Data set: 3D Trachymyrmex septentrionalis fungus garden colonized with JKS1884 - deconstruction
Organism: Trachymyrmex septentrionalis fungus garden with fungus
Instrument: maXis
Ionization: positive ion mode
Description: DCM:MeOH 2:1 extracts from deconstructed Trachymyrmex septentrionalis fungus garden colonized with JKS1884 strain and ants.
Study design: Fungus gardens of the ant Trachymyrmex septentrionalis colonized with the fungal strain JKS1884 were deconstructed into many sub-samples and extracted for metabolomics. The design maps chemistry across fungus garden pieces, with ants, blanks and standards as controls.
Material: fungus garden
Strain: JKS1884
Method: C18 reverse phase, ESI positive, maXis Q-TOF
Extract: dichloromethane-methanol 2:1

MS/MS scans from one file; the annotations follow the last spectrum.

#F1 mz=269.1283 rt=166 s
130.0661:15[C9H8N+] 167.0732:24[C12H9N+•] 182.0966:17[C13H12N+] 183.0917:28[C12H11N2+] 192.0805:22[C14H10N+] 194.0967:22[C14H12N+] 196.1000:52[C13H12N2+•] 207.0883:13 208.0980:22 209.1090:12 210.0915:44[C14H12NO+] 221.0789:21 223.1245:52[C15H15N2+] 235.0831:18 236.0942:100[C15H12N2O+•] 237.0965:13 238.0841:18 251.1179:43[C16H15N2O+]
#F2 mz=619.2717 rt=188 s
321.1302:100[C15H22NaO6+] 322.1336:16 477.9888:4 540.0053:10 558.0155:3
#F3 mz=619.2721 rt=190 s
318.1222:4 321.1304:100[C15H22NaO6+] 322.1336:16 540.0069:5
#F4 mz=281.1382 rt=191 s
105.0707:19[C8H9+] 119.0859:22[C9H11+] 129.0708:29[C10H9+] 131.0865:44[C10H11+] 143.0860:29[C11H11+] 145.1021:20[C11H13+] 147.0822:33 149.0969:24[C10H13O+] 157.1023:22[C12H13+] 159.0802:22[C11H11O+] 171.1169:32[C13H15+] 175.0762:100[C11H11O2+] 177.0910:32[C11H13O2+] 189.1283:24[C13H17O+] 199.1115:29[C14H15O+] 203.0715:97[C12H11O3+] 217.1223:19[C14H17O2+] 221.0813:90[C12H13O4+]
#F5 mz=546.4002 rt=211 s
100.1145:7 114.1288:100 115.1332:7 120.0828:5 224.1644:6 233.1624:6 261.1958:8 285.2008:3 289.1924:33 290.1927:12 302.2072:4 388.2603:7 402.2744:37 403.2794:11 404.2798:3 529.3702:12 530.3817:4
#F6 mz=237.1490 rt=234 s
105.0711:18 109.1016:31[C8H13+] 121.0296:18[C7H5O2+] 125.0258:47 131.0867:10[C10H11+] 133.1021:10[C10H13+] 135.0816:23[C9H11O+] 136.9388:9 139.0389:100[C7H7O3+] 140.0469:12[C7H8O3+•] 149.1322:10[C11H17+] 153.0552:47[C8H9O3+] 159.1171:14[C12H15+] 163.0764:19[C10H11O2+] 167.0371:14 167.0708:10[C9H11O3+] 219.0630:45 220.0664:12
#F7 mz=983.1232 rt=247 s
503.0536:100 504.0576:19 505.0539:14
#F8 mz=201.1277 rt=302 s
105.0719:11 107.0508:35 117.0705:36[C9H9+] 130.0768:12 131.0515:16 134.0727:10 144.0579:67[C10H8O+•] 145.0654:94[C10H9O+] 145.1022:18[C11H13+] 155.0621:22 155.0833:13 156.0686:10 157.0657:11[C11H9O+] 158.0741:61 159.0750:13 173.0965:100[C12H13O+] 174.0980:17 201.1290:26[C14H17O+ precursor]
#F9 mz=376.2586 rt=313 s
125.0720:2[C6H9N2O+] 126.0541:2 191.1182:1 208.1442:6[C11H18N3O+] 209.1286:28[C11H17N2O2+] 210.1298:3 218.1280:11[C12H16N3O+] 219.1142:4[C12H15N2O2+] 274.1878:2 275.1743:11 276.1788:2 292.2018:33[C16H26N3O2+] 293.1872:18[C16H25N2O3+] 294.1927:2 302.1859:38[C17H24N3O2+] 303.1872:4 358.2461:2 376.2584:100[C21H34N3O3+ precursor]
#F10 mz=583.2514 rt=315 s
199.1111:2[C14H15O+] 203.0729:3 217.1222:2 221.0807:8[C12H13O4+] 222.0878:2 245.1202:3 259.1327:4[C16H19O3+] 263.1263:2[C13H20NaO4+] 303.1196:43[C15H20NaO5+] 304.1255:5 477.2627:1 521.2471:2 539.2615:8[C29H40NaO8+] 540.2661:3 583.2512:100[C30H40NaO10+ precursor]
#F11 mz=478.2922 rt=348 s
95.0874:11 98.9888:12 106.0732:8 109.1051:7 121.1049:9 126.9680:7 157.1082:6 183.1484:9 189.1648:8[C14H21+] 211.1487:10[C16H19+] 215.1793:16[C16H23+] 216.0636:7[C5H15NO6P+] 228.1383:7[C15H18NO+] 256.1248:14 263.2395:8 306.2814:23[C20H36NO+] 337.2751:100[C21H37O3+] 338.2764:31
#F12 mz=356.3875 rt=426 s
100.1133:4 296.3311:42[C20H42N+] 297.3343:12 338.3772:100[C23H48N+] 339.3805:20 354.3707:5 354.4105:5 356.3885:16[C23H50NO+ precursor]
#F13 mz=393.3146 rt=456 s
95.0864:34[C7H11+] 123.1175:88[C9H15+] 157.0995:40 195.1175:40[C15H15+] 197.1318:42[C15H17+] 209.1317:96[C16H17+] 211.1454:34 213.1303:25 221.1280:31 223.1471:47 227.1431:100[C16H19O+] 235.1485:30[C18H19+] 239.1437:25[C17H19O+] 241.1580:46[C17H21O+] 249.1649:90[C19H21+] 251.1760:42 267.1751:51[C19H23O+] 375.3059:22[C28H39+]
#F14 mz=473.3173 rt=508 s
147.1219:4 249.0688:26[C13H14O3P+] 250.0700:7 305.1303:61[C17H22O3P+] 306.1313:11 361.1916:100[C21H30O3P+] 362.1943:18 417.2580:15[C25H38O3P+]
#F15 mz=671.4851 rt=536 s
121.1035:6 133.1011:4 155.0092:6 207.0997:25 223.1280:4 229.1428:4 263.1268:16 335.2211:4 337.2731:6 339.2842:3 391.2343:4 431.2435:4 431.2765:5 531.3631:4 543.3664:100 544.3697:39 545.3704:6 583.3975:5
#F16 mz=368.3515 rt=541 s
282.3154:100[C19H40N+] 283.3195:18 308.3326:5[C21H42N+] 312.3255:4 326.3403:21 327.3425:5 368.3520:4[C23H46NO2+ precursor]
#F17 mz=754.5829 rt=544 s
259.2430:17[C19H31+] 276.2682:100[C19H34N+] 277.2714:24 280.2644:42[C18H34NO+] 294.2784:15[C19H36NO+] 376.3194:19 377.3237:7 394.3279:8 474.3769:7 510.5036:9[C36H64N+] 526.4958:10 538.4992:24 539.4989:10 556.5065:17 557.5136:7[C34H69O5+] 574.5181:7 734.5934:8 735.5981:7
#F18 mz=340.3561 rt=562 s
97.1033:2 98.0987:1 109.1022:1[C8H13+] 154.1612:1 242.2484:1[C15H32NO+] 256.2627:1[C16H34NO+] 284.2868:1 294.3179:1 295.3094:1 322.3460:12[C22H44N+] 323.3489:3 338.3454:1 340.3560:100[C22H46NO+ precursor]
#F19 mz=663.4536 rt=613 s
383.1407:10[C22H24O4P+] 439.2031:38[C26H32O4P+] 440.2060:11 495.2652:100[C30H40O4P+] 496.2683:32 497.2718:5 551.3274:55[C34H48O4P+] 552.3307:21 553.3327:3 607.3908:21[C38H56O4P+] 608.3938:11 663.4531:6[C42H64O4P+ precursor]
#F20 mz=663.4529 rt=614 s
383.1412:10[C22H24O4P+] 439.2004:37 440.2055:10 495.2648:100[C30H40O4P+] 496.2685:32 497.2720:6 551.3278:50[C34H48O4P+] 552.3302:19 553.3353:4 607.3912:24[C38H56O4P+] 608.3951:9 663.4509:4[C42H64O4P+ precursor]
#F21 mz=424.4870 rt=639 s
173.2105:1 174.9966:2 219.1305:2 237.0989:2 239.1494:2 254.2853:10[C17H36N+] 256.2995:7[C17H38N+] 272.2941:4 282.3175:3[C19H40N+] 284.3258:5 338.3795:6[C23H48N+] 340.3926:4[C23H50N+] 362.1736:2 368.3821:2 382.4038:4 422.3051:2 422.4437:3 424.4860:100[C29H62N+ precursor]
#F22 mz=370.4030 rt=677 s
142.1620:4 184.2069:3 212.2410:5 226.2543:4 240.2710:3 268.3049:6 282.3150:100[C19H40N+] 283.3162:19 284.3322:6[C19H42N+] 300.3256:59[C19H42NO+] 301.3285:10 370.4032:9[C24H52NO+ precursor]
#F23 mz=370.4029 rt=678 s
142.1611:4 170.1891:4 184.2043:3 198.2238:3 268.2981:5 282.3152:100[C19H40N+] 283.3191:18 284.3297:12 300.3249:59[C19H42NO+] 301.3290:11 370.4037:10[C24H52NO+ precursor]
#F24 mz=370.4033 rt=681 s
240.2699:3 268.2996:4[C18H38N+] 282.3148:100[C19H40N+] 283.3200:25 284.3300:10 300.3261:56[C19H42NO+] 301.3294:12 338.3766:5 370.4031:12[C24H52NO+ precursor]

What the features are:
F1 (269.1283): Likely formula C16H16N2O2 ([M+H]+, ion C16H17N2O2+).
Possible structures for C16H16N2O2 [M+H]+ (probability): Rugulovasine B, CNC1Cc2c[nH]c3cccc(c23)C12C=C(C)C(=O)O2: 29%; CC1=CC2(O)c3cccc4[nH]cc(c34)CC2N(C)C1=O: 8%; none of these: 63%
F2 (619.2717): Composition C30H44NaO12+; not identified further.
F3 (619.2721): Composition C30H44NaO12+; not identified further.
F4 (281.1382): Likely formula C15H20O5 ([M+H]+, ion C15H21O5+). Likely class: Prenol lipids.
Possible structures for C15H20O5 [M+H]+ (probability): Koningic acid, CC(C)C1CCC2(CO2)C2C(=O)OCC(C(=O)O)=CC12: 16%; CC(C)C1CCC2=C(C(=O)OC2)C1C=C(CO)C(=O)O: 12%; none of these: 72%
F5 (546.4002): No annotation.
F6 (237.1490): Likely formula C14H20O3 ([M+H]+, ion C14H21O3+).
Possible structures for C14H20O3 [M+H]+ (probability): 3-[(E)-dec-1-enyl]furan-2,5-dione, CCCCCCCCC=CC1=CC(=O)OC1=O: 19%; 3-(8-methylnon-1-enyl)furan-2,5-dione, CC(C)CCCCCC=CC1=CC(=O)OC1=O: 4%; none of these: 77%
F7 (983.1232): Unassigned.
F8 (201.1277): Composition C14H17O+; not identified further.
F9 (376.2586): Composition C21H34N3O3+; not identified further. Likely class: Benzene and substituted derivatives.
F10 (583.2514): Composition C30H40NaO10+; not identified further. Likely class: Prenol lipids.
F11 (478.2922): Level 3: LPE 18:2 | C23H44NO7P | [M+H]+.
F12 (356.3875): Likely formula C23H49NO ([M+H]+, ion C23H50NO+).
F13 (393.3146): Ion formula probably C28H41O+.
F14 (473.3173): Likely formula C29H45O3P ([M+H]+, ion C29H46O3P+). Likely class: Benzene and substituted derivatives.
Possible structures for C29H45O3P [M+H]+ (probability): CC(C)(C)c1ccc(OP(C)(=O)Oc2ccc(C(C)(C)C)cc2C(C)(C)C)c(C(C)(C)C)c1: 25%; bis(2,4-ditert-butylphenyl) methyl phosphite, COP(Oc1ccc(C(C)(C)C)cc1C(C)(C)C)Oc1ccc(C(C)(C)C)cc1C(C)(C)C: 14%; Cc1cc(C(C)(C)C)c(OP(O)Oc2ccc(C(C)(C)C)cc2C(C)(C)C)c(C(C)(C)C)c1: 11%; none of these: 50%
F15 (671.4851): Unknown.
F16 (368.3515): Composition C23H46NO2+; not identified further.
F17 (754.5829): Likely formula C43H79NO9 ([M+H]+, ion C43H80NO9+).
F18 (340.3561): Likely formula C22H45NO ([M+H]+, ion C22H46NO+).
Possible structures for C22H45NO [M+H]+ (probability): 2-[[(Z)-icos-11-enyl]amino]ethanol, CCCCCCCCC=CCCCCCCCCCCNCCO: 28%; 3-(nonadec-1-enylamino)propan-1-ol, CCCCCCCCCCCCCCCCCC=CNCCCO: 6%; CCCCCCCCCCCCCCCCC1CCC(O)C(C)N1 (in silico): 3%; none of these: 63%
F19 (663.4536): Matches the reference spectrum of Tris(2,4-di-tert-butylphenyl)phosphate. Formula C42H63O4P, ion [M+H]+, structure c1(C(C)(C)C)ccc(OP(=O)(Oc2ccc(C(C)(C)C)cc2C(C)(C)C)Oc2ccc(C(C)(C)C)cc2C(C)(C)C)c(C(C)(C)C)c1. Class: Organic acids and derivatives > Organic phosphoric acids and derivatives.
F20 (663.4529): Level 2: Tris(2,4-di-tert-butylphenyl)phosphate | C42H63O4P | [M+H]+ | CC(C)(C)c1ccc(OP(=O)(Oc2ccc(C(C)(C)C)cc2C(C)(C)C)Oc2ccc(C(C)(C)C)cc2C(C)(C)C)c(C(C)(C)C)c1. Class: Organic acids and derivatives / Organic phosphoric acids and derivatives.
F21 (424.4870): Composition C29H62N+; not identified further. Likely class: Organonitrogen compounds.
F22 (370.4030): Composition C24H52NO+; not identified further. Likely class: Organonitrogen compounds.
F23 (370.4029): Composition C24H52NO+; not identified further. Likely class: Organonitrogen compounds.
F24 (370.4033): Composition C24H52NO+; not identified further. Likely class: Organonitrogen compounds.
